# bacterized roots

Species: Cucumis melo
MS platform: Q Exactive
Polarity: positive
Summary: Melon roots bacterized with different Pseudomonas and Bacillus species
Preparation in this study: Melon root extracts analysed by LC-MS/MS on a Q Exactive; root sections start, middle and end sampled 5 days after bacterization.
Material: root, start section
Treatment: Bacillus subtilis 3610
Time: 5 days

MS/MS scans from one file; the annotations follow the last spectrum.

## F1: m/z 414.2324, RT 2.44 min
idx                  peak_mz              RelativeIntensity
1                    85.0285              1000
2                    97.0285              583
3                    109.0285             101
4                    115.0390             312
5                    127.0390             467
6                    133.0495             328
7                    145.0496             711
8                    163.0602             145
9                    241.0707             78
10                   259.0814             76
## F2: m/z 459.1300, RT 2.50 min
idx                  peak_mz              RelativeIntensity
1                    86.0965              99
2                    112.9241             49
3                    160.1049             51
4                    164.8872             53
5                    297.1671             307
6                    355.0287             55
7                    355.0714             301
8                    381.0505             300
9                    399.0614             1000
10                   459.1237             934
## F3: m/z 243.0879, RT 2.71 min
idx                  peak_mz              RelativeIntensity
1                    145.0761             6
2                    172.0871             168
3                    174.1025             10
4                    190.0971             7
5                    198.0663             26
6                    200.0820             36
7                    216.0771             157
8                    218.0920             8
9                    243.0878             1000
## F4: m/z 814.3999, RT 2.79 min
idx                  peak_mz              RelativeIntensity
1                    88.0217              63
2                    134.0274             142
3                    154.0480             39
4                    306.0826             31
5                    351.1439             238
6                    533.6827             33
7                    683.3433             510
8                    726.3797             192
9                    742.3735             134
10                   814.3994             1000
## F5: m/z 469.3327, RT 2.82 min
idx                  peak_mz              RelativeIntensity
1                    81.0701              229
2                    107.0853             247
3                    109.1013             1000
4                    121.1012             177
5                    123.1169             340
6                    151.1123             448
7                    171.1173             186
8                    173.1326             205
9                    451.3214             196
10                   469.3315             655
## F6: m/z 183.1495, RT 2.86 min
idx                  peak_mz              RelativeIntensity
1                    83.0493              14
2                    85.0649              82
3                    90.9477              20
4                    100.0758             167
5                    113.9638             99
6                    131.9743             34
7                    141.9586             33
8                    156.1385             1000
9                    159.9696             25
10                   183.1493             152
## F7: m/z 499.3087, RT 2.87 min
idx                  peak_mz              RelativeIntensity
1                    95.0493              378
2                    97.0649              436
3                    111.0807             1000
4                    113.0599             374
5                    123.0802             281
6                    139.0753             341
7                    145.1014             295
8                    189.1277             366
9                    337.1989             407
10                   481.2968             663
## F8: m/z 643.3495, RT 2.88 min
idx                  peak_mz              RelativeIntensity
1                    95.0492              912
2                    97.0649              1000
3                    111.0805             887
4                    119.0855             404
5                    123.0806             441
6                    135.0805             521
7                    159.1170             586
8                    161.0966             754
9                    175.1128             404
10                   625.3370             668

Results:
F1 (414.2324): Ion C17H36NO10+, likely [M+NH4]+ of C17H32O10; structure open. Likely class: Fatty Acyls.
Possible structures for C17H32O10 [M+NH4]+ (probability): hexyl 6-O-pentopyranosylhexopyranoside, CCCCCCOC1OC(COC2OCC(O)C(O)C2O)C(O)C(O)C1O (0.42) | 1-Hexanol arabinosylglucoside, CCCCCCOC1OC(COC2OC(CO)C(O)C2O)C(O)C(O)C1O (0.09) | none of these (0.49)
Annotated peaks: m/z 85.0285 C4H5O2+ | m/z 97.0285 C5H5O2+ | m/z 109.0285 C6H5O2+ | m/z 115.0390 C5H7O3+ | m/z 127.0390 C6H7O3+ | m/z 133.0495 C5H9O4+ | m/z 145.0496 C6H9O4+ | m/z 163.0602 C6H11O5+
F2 (459.1300): Unknown.
F3 (243.0879): Putatively lumichrome (C12H10N4O2, [M+H]+): Cc1cc2nc3nc(O)nc(O)c3nc2cc1C. Belongs to Organoheterocyclic compounds / Pteridines and derivatives.
Annotated peaks: m/z 172.0871 C10H10N3+ (C2HNO2 lost) | m/z 198.0663 C11H8N3O+ (CH3NO lost) | m/z 200.0820 C11H10N3O+ (HNCO lost) | m/z 216.0771 C11H10N3O2+ (HCN lost) | m/z 243.0878 precursor
F4 (814.3999): No confident match or formula.
F5 (469.3327): The ion is C30H45O4+. Likely class: Prenol lipids.
Annotated peaks: m/z 81.0701 C6H9+ | m/z 107.0853 C8H11+ | m/z 109.1013 C8H13+ | m/z 121.1012 C9H13+ | m/z 123.1169 C9H15+ | m/z 151.1123 C10H15O+ | m/z 171.1173 C13H15+ | m/z 173.1326 C13H17+ | m/z 451.3214 C30H43O3+ (H2O lost) | m/z 469.3315 precursor
F6 (183.1495): Ion C10H19N2O+, likely [M+H]+ of C10H18N2O; structure open. Confidence 0.94.
Annotated peaks: m/z 85.0649 C5H9O+ (C5H10N2 lost) | m/z 100.0758 C5H10NO+ (C5H9N lost) | m/z 156.1385 C9H18NO+ (HCN lost) | m/z 183.1493 precursor
F7 (499.3087): The ion is C30H43O6+. Likely class: Steroids and steroid derivatives.
Annotated peaks: m/z 95.0493 C6H7O+ | m/z 97.0649 C6H9O+ | m/z 111.0807 C7H11O+ | m/z 113.0599 C6H9O2+ | m/z 123.0802 C8H11O+ | m/z 139.0753 C8H11O2+ | m/z 145.1014 C11H13+ | m/z 189.1277 C13H17O+ | m/z 481.2968 C30H41O5+ (H2O lost)
F8 (643.3495): The ion is C36H51O10+.
Annotated peaks: m/z 95.0492 C6H7O+ | m/z 97.0649 C6H9O+ | m/z 111.0805 C7H11O+ | m/z 119.0855 C9H11+ | m/z 123.0806 C8H11O+ | m/z 135.0805 C9H11O+ | m/z 159.1170 C12H15+ | m/z 161.0966 C11H13O+ | m/z 175.1128 C12H15O+ | m/z 625.3370 C36H49O9+ (H2O lost)
